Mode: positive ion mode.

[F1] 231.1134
'118.066' '7' (C8H8N+)
'130.065' '16' (C9H8N+ indolylmethyl (quinolinium))
'142.065' '4' (C10H8N+)
'143.073' '59' (C10H9N+•)
'144.080' '12' (C10H10N+)
'146.061' '10' (C9H8NO+)
'154.066' '16' (C11H8N+)
'155.070' '8'
'156.082' '8' (C11H10N+)
'157.089' '14' (C11H11N+•)
'158.096' '100' (C11H12N+)
'159.097' '4'
'167.070' '6'
'168.080' '26' (C12H10N+)
'169.086' '9'
'170.095' '6'
'196.078' '3'
'214.087' '4' (C13H12NO2+)
Call: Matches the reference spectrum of Tetrahydroharman-3-carboxylic acid. Formula C13H14N2O2, ion [M+H]+, structure CC1NC(C(=O)O)Cc2c1[nH]c1ccccc21. Class: Alkaloids and derivatives / Harmala alkaloids. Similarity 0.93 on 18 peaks. Eluted at 158 s.

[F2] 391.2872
'107.087' '12' (C8H11+)
'119.087' '10' (C9H11+)
'133.102' '13' (C10H13+)
'145.102' '68' (C11H13+)
'147.118' '19' (C11H15+)
'149.134' '26' (C11H17+)
'159.118' '18' (C12H15+)
'161.134' '13' (C12H17+)
'199.150' '28' (C15H19+)
'201.165' '21' (C15H21+)
'213.166' '19' (C16H21+)
'215.181' '23' (C16H23+)
'227.181' '15' (C17H23+)
'309.260' '100' (C23H33+)
'310.263' '20'
'337.255' '22' (C24H33O+)
'355.266' '48' (C24H35O2+)
'356.269' '10'
Call: [M+H]+ of 12-Ketolithocholic acid (C24H38O4); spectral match. CC(CCC(=O)O)C1CCC2C3CCC4CC(O)CCC4(C)C3CC(=O)C12C. Compound class: Steroids and steroid derivatives. Eluted at 367 s.

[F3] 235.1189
'70.066' '6' (C4H8N+)
'81.045' '5' (C4H5N2+)
'82.054' '6'
'83.060' '5' (C4H7N2+)
'86.096' '6' (C5H12N+)
'110.071' '100' (C5H8N3+)
'121.077' '4'
'123.053' '3'
'128.051' '5' (C9H6N+)
'146.061' '16' (C9H8NO+)
'149.070' '3'
'154.074' '4'
'162.102' '12' (C9H12N3+)
'166.060' '4'
'207.123' '8' (C10H15N4O+)
'217.110' '7' (C11H13N4O+)
'218.094' '3'
'235.119' '54' (C11H15N4O2+ precursor)
Call: Composition C11H15N4O2+; not identified further. Class: Carboxylic acids and derivatives. Eluted at 21 s.

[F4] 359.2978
'93.072' '42'
'95.087' '48'
'107.087' '61' (C8H11+)
'109.104' '53'
'119.087' '41'
'121.103' '97' (C9H13+)
'123.118' '28' (C9H15+)
'135.118' '100' (C10H15+)
'145.102' '31' (C11H13+)
'147.118' '60' (C11H15+)
'149.134' '77' (C11H17+)
'159.118' '35' (C12H15+)
'161.135' '44'
'163.151' '57'
'189.166' '29' (C14H21+)
'195.137' '35' (C12H19O2+)
'357.282' '34'
'359.297' '49' (C24H39O2+ precursor)
Call: Composition C24H39O2+; not identified further. Class: Steroids and steroid derivatives. Eluted at 371 s.

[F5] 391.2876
'119.087' '17' (C9H11+)
'133.103' '22' (C10H13+)
'145.103' '96' (C11H13+)
'147.118' '80' (C11H15+)
'149.134' '29'
'157.103' '17'
'159.118' '30' (C12H15+)
'161.134' '21' (C12H17+)
'199.150' '46' (C15H19+)
'201.165' '27' (C15H21+)
'213.165' '39' (C16H21+)
'215.181' '28' (C16H23+)
'307.245' '17'
'309.260' '100' (C23H33+)
'310.264' '21'
'325.256' '55'
'337.256' '21'
'355.266' '52' (C24H35O2+)
Call: [M+H]+ of C24H38O4. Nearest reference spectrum 12-Ketolithocholic acid, O=C1CC2C(CCC3CC(O)CCC32C)C2CCC(C(C)CCC(=O)O)C12C; the fit is partial, so an isomer is as likely. Class: Steroids and steroid derivatives. Eluted at 371 s.

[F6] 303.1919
'86.097' '2'
'88.038' '3'
'98.097' '11' (C6H12N+)
'99.101' '1'
'102.055' '2'
'126.126' '2'
'144.102' '100' (C7H14NO2+)
'144.139' '12' (C8H18NO+)
'145.105' '5'
'301.125' '2'
Call: Ion C14H27N2O5+, likely [M+H]+ of C14H26N2O5; structure open. Class: Carboxylic acids and derivatives. Eluted at 183 s.

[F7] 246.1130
'165.069' '6' (C13H9+)
'167.072' '18' (C9H11O3+)
'168.080' '7'
'170.096' '9'
'180.080' '31' (C13H10N+)
'181.087' '11' (C10H13O3+)
'182.097' '82' (C13H12N+)
'183.101' '8'
'196.074' '7'
'197.082' '5'
'198.091' '26' (C13H12NO+)
'199.097' '9'
'200.107' '100' (C13H14NO+)
'201.111' '11'
'210.091' '13' (C14H12NO+)
'226.087' '5'
'228.102' '27' (C14H14NO2+)
'246.112' '41' (C14H16NO3+ precursor)
Call: Composition C14H16NO3+; not identified further. Eluted at 26 s.

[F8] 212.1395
'70.066' '13' (C4H8N+)
'81.046' '4'
'86.095' '5' (C5H12N+)
'97.076' '4' (C5H9N2+)
'98.060' '28' (C5H8NO+)
'121.066' '4'
'122.097' '7' (C8H12N+)
'124.069' '3'
'125.071' '43' (C6H9N2O+)
'134.058' '4'
'151.061' '4'
'153.064' '8'
'154.074' '7'
'166.098' '9' (C8H12N3O+)
'167.118' '44' (C9H15N2O+)
'184.107' '4'
'195.112' '100' (C10H15N2O2+)
'196.119' '5'
Call: Composition C10H18N3O2+; not identified further. Class: Carboxylic acids and derivatives. Eluted at 21 s.
Candidates, with the chance of each: NCCCC1NC(=O)C2CCCN2C1=O as [M+H]+ (21%); 3,6-bis(prop-2-enyl)piperazine-2,5-dione, C=CCC1NC(=O)C(CC=C)NC1=O as [M+NH4]+ (6%); C=CCC1NC(=O)C2CCCN2C1=O as [M+NH4]+ (5%); O=C1C2CCCN2C(=O)C2CCCN12 as [M+NH4]+ (3%); none of these (65%)

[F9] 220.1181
'67.055' '7' (C5H7+)
'70.030' '15' (C3H4NO+)
'72.046' '6'
'85.066' '11' (C5H9O+)
'86.097' '9' (C5H12N+)
'90.055' '28' (C3H8NO2+)
'95.050' '24' (C6H7O+)
'96.082' '10' (C6H10N+)
'98.024' '44' (C4H4NO2+)
'107.049' '6'
'113.060' '13' (C6H9O2+)
'124.076' '100' (C7H10NO+)
'132.044' '10'
'142.086' '34' (C7H12NO2+)
'158.060' '8'
'166.086' '7'
'184.098' '29' (C9H14NO3+)
'202.107' '21' (C9H16NO4+)
Call: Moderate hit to pantothenic acid, CC(C)(CO)C(O)C(=O)NCCC(=O)O; C9H17NO5 as [M+H]+. The formula is firmer than the structure. Compound class: Organooxygen compounds. Eluted at 34 s.

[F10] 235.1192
'82.053' '8'
'110.071' '100' (C5H8N3+)
'111.073' '6'
'119.019' '7'
'121.040' '5' (C6H5N2O+)
'123.082' '7' (C8H11O+)
'125.071' '7' (C6H9N2O+)
'128.075' '6'
'137.070' '8'
'149.070' '8' (C8H9N2O+)
'154.076' '7'
'161.030' '5'
'162.104' '9' (C9H12N3+)
'170.117' '7'
'207.121' '7'
'217.108' '11' (C11H13N4O+)
'218.046' '7'
'235.119' '39' (C11H15N4O2+ precursor)
Call: Composition C11H15N4O2+; not identified further. Class: Carboxylic acids and derivatives. Eluted at 16 s.

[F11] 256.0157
'151.019' '5'
'156.961' '4'
'158.976' '7'
'160.974' '4'
'165.022' '6' (C8H6ClN2+)
'166.029' '11' (C8H7ClN2+•)
'171.972' '8' (C7H4Cl2N+)
'173.969' '4'
'183.972' '5'
'185.986' '3'
'186.983' '9' (C7H5Cl2N2+)
'188.980' '5'
'210.983' '15'
'211.979' '4' (C8H4Cl2N3+)
'212.980' '7'
'220.039' '4' (C9H7ClN5+)
'229.004' '3' (C8H7Cl2N4+)
'256.016' '100' (C9H8Cl2N5+ precursor)
Call: Neutral formula C9H7Cl2N5 ([M+H]+); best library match lamotrigine, SMILES Nc1nnc(-c2cccc(Cl)c2Cl)c(N)n1. Belongs to Benzenoids / Benzene and substituted derivatives. Eluted at 204 s.

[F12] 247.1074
'103.055' '4'
'118.067' '4' (C8H8N+)
'120.081' '6' (C8H10N+)
'128.063' '8'
'129.070' '35' (C10H9+)
'130.065' '16' (C9H8N+)
'131.074' '5'
'132.082' '9' (C9H10N+)
'144.081' '12' (C10H10N+)
'146.061' '10' (C9H8NO+)
'155.074' '10' (C11H9N+•)
'156.081' '100' (C11H10N+)
'157.084' '14'
'160.075' '4' (C10H10NO+)
'170.059' '12' (C11H8NO+)
'174.092' '6' (C11H12NO+)
'184.076' '7' (C12H10NO+)
'188.070' '7' (C11H10NO2+)
Call: Ion C13H15N2O3+, likely [M+H]+ of C13H14N2O3; structure open. Eluted at 85 s.
Candidates for C13H14N2O3 [M+H]+, with the chance of each: O=C(O)C1Cc2c([nH]c3ccccc23)C(CO)N1 (38%); 3-(2-acetyl-1H-indol-3-yl)-2-aminopropanoic acid, CC(=O)c1[nH]c2ccccc2c1CC(N)C(=O)O (4%); 3-(3-acetylindol-3-yl)-2-aminopropanoic acid, CC(=O)C1(CC(N)C(=O)O)C=Nc2ccccc21 (3%); none of these (55%)

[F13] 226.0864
'84.961' '2'
'100.933' '1'
'121.102' '2'
'123.079' '3'
'164.988' '2'
'167.072' '3'
'168.082' '2'
'170.096' '3'
'180.081' '38' (C13H10N+)
'181.087' '3'
'183.068' '12' (C12H9NO+•)
'196.076' '100' (C13H10NO+)
'197.082' '23'
'198.092' '42' (C13H12NO+)
'208.078' '2'
'209.081' '4'
'226.086' '37' (C14H12NO2+ precursor)
Call: Composition C14H12NO2+; not identified further. Eluted at 165 s.

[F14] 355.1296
'130.065' '45' (C9H8N+)
'132.046' '37' (C8H6NO+)
'137.059' '18'
'146.060' '18' (C9H8NO+)
'148.077' '14' (C9H10NO+)
'149.061' '46' (C9H9O2+)
'152.069' '23'
'157.076' '24' (C10H9N2+)
'158.060' '100' (C10H8NO+)
'160.076' '20' (C10H10NO+)
'164.073' '16'
'166.086' '30' (C9H12NO2+)
'175.087' '55' (C10H11N2O+)
'176.071' '65' (C10H10NO2+)
'222.078' '12' (C11H12NO4+)
'277.072' '13'
'292.098' '21' (C18H14NO3+)
'355.130' '45' (C19H19N2O5+ precursor)
Call: Ion C19H19N2O5+, likely [M+H]+ of C19H18N2O5; structure open. Eluted at 168 s.

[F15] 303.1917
'98.096' '28' (C6H12N+)
'130.085' '6'
'131.003' '5'
'137.057' '4'
'139.007' '5'
'143.117' '5' (C7H15N2O+)
'144.102' '100' (C7H14NO2+)
'145.107' '6'
'157.017' '4'
'167.068' '5'
Call: Ion C14H27N2O5+, likely [M+H]+ of C14H26N2O5; structure open. Class: Carboxylic acids and derivatives. Eluted at 159 s.

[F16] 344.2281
'89.060' '100' (C4H9O2+)
'98.097' '2'
'105.038' '3'
'133.086' '77' (C6H13O3+)
'134.090' '3'
'140.070' '2'
'163.072' '2'
'168.102' '3'
'177.112' '13' (C8H17O4+)
'184.078' '2'
'186.149' '20' (C10H20NO2+)
'188.127' '6'
'195.112' '3'
'260.070' '3'
'265.107' '3'
'283.175' '5' (C12H27O7+)
'327.198' '7'
'342.181' '3'
Call: Composition C14H34NO8+; not identified further. Class: Organooxygen compounds. Eluted at 185 s.

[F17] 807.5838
'357.284' '16'
'358.287' '6'
'413.271' '55' (C26H37O4+)
'414.275' '14'
'415.199' '1'
'415.287' '100' (C26H39O4+)
'416.291' '27'
'417.294' '4'
'431.253' '1'
'433.298' '15' (C26H41O5+)
'434.302' '4'
'449.260' '2'
'608.426' '2'
'608.929' '3'
'805.536' '2'
Call: Composition C48H80NaO8+; not identified further. Class: Steroids and steroid derivatives. Eluted at 389 s.

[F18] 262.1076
'122.073' '6'
'148.051' '10' (C9H8O2+•)
'168.081' '17' (C12H10N+)
'169.092' '6'
'170.097' '28' (C12H12N+)
'176.082' '10'
'180.081' '48' (C13H10N+)
'182.117' '6'
'196.076' '13' (C13H10NO+)
'197.081' '6'
'198.091' '100' (C13H12NO+)
'199.093' '15'
'200.128' '21'
'208.076' '10' (C14H10NO+)
'216.103' '51' (C13H14NO2+)
'226.087' '28' (C14H12NO2+)
'244.096' '20' (C14H14NO3+)
'262.106' '39' (C14H16NO4+ precursor)
Call: Ion C14H16NO4+, likely [M+H]+ of C14H15NO4; structure open. Eluted at 25 s.

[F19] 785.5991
'89.061' '3'
'124.082' '2'
'133.087' '6'
'135.118' '4'
'177.114' '3'
'221.154' '2'
'247.172' '2'
'261.188' '2'
'321.261' '3'
'339.272' '17'
'340.275' '4'
'355.265' '3'
'357.282' '100' (C24H37O2+)
'358.286' '29'
'359.289' '4'
'373.277' '2'
'375.293' '8' (C24H39O3+)
'376.295' '2'
Call: Composition C48H81O8+; not identified further. Class: Steroids and steroid derivatives. Eluted at 364 s.
Candidates for C24H40O4 [2M+H]+, with the chance of each: ChenoDeoxyCholic acid, CC(CCC(=O)O)C1CCC2C3C(O)CC4CC(O)CCC4(C)C3CCC12C (30%); Hyodeoxycholic acid, CC(CCC(=O)O)C1CCC2C3CC(O)C4CC(O)CCC4(C)C3CCC12C (6%); none of these (64%)

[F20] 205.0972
'91.054' '11' (C7H7+)
'109.064' '3'
'115.054' '24' (C9H7+)
'116.058' '3'
'117.060' '13'
'118.065' '100' (C8H8N+ (*c1c[nH]c2ccccc12))
'119.070' '6'
'130.065' '19' (C9H8N+ indolylmethyl (quinolinium))
'132.082' '21' (C9H10N+ (*Cc1c[nH]c2ccccc12))
'142.064' '24' (C10H8N+)
'143.073' '51' (C10H9N+•)
'144.081' '38' (C10H10N+)
'145.084' '4'
'146.060' '76' (C9H8NO+)
'147.063' '9'
'159.091' '15' (C10H11N2+ tryptophan immonium)
'170.060' '27' (C11H8NO+)
'188.069' '15'
Call: Tryptophan, C11H12N2O2, [M+H]+, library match (level 2). SMILES NC(Cc1c[nH]c2ccccc12)C(=O)O. Class: Organoheterocyclic compounds / Indoles and derivatives. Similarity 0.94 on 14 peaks. Eluted at 55 s.

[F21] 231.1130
'115.054' '3'
'117.059' '3'
'118.066' '11' (C8H8N+)
'130.065' '18' (C9H8N+ indolylmethyl (quinolinium))
'142.068' '3'
'143.074' '60' (C10H9N+•)
'144.080' '13'
'146.060' '13' (C9H8NO+)
'154.065' '15' (C11H8N+)
'156.081' '14' (C11H10N+)
'157.088' '13' (C11H11N+•)
'158.096' '100' (C11H12N+)
'159.101' '16'
'167.073' '6'
'168.080' '35' (C12H10N+)
'172.075' '3'
'188.070' '4' (C11H10NO2+)
'214.084' '5'
Call: Tetrahydroharman-3-carboxylic acid, C13H14N2O2, [M+H]+, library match (level 2). SMILES CC1NC(C(=O)O)Cc2c1[nH]c1ccccc21. Class: Alkaloids and derivatives / Harmala alkaloids. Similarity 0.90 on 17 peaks. Eluted at 111 s.

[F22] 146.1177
'58.068' '4'
'60.083' '2'
'69.071' '7' (C5H9+)
'72.082' '1'
'84.045' '9' (C4H6NO+)
'84.082' '8' (C5H10N+)
'86.097' '89' (C5H12N+)
'87.045' '100' (C4H7O2+)
'87.101' '5'
'88.048' '6'
'100.999' '1'
'112.022' '5'
'113.029' '8'
'114.033' '1'
'126.036' '2'
'128.108' '7' (C7H14NO+)
'144.048' '3'
'146.118' '39' (C7H16NO2+ precursor)
Call: Composition C7H16NO2+; not identified further. Eluted at 15 s.

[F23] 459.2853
'87.046' '8'
'89.061' '100' (C4H9O2+ (*CCOCCO))
'90.064' '6'
'107.073' '2'
'131.073' '2'
'133.087' '91' (C6H13O3+ (*CCOCCOCCO))
'134.090' '7'
'135.094' '1'
'175.097' '2'
'177.114' '24' (C8H17O4+ (*CCOCCOCCOCCO))
'178.118' '2'
'195.123' '1'
'221.141' '2'
'224.053' '2'
'246.135' '2'
'249.118' '1'
'256.017' '1'
'283.177' '1'
Call: C20H42O11, seen as [M+H]+; assigned to decaethylene glycol, OCCOCCOCCOCCOCCOCCOCCOCCOCCOCCO. Class: Organooxygen compounds. Eluted at 216 s.
Candidates for C20H42O11 [M+H]+, with the chance of each: decaethylene glycol, OCCOCCOCCOCCOCCOCCOCCOCCOCCOCCO (90%); none of these (10%)

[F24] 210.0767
'91.054' '2'
'94.042' '5'
'104.050' '17' (C7H6N+)
'107.049' '2'
'109.066' '6' (C7H9O+)
'120.044' '2'
'121.053' '3'
'122.036' '15' (C7H6O2+•)
'132.044' '6' (C8H6NO+)
'137.060' '100' (C8H9O2+)
'138.065' '6'
'140.956' '2'
'149.047' '6'
'164.070' '10' (C9H10NO2+)
'167.073' '5'
'180.081' '32'
'181.087' '4'
'182.096' '13'
Call: Ion C10H12NO4+, likely [M+H]+ of C10H11NO4; structure open. Eluted at 144 s.
Candidates for C10H11NO4 [M+H]+, with the chance of each: COc1cc(CC(=N)C(=O)O)ccc1O (in silico) (5%); 5-(4-hydroxy-3-methoxyphenyl)-1,3-oxazolidin-2-one, COc1cc(C2CNC(=O)O2)ccc1O (4%); 2-[(2-hydroxy-3-methoxyphenyl)methylideneamino]acetic acid, COc1cccc(C=NCC(=O)O)c1O (4%); 5-(3-hydroxy-4-methoxyphenyl)-1,3-oxazolidin-2-one, COc1ccc(C2CNC(=O)O2)cc1O (3%); none of these (84%)

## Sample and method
Source: Homo sapiens
Mass spectrometer: maXis
Preparation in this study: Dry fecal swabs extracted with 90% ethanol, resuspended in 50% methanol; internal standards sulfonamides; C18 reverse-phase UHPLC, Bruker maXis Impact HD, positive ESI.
Run details: material: feces (swab extract); method: C18 RP-UHPLC, positive ESI, Bruker maXis Impact HD; extract: 90% ethanol, resuspended in 50% methanol
Title: feeding study
Tags: human, fecal, swab wash test
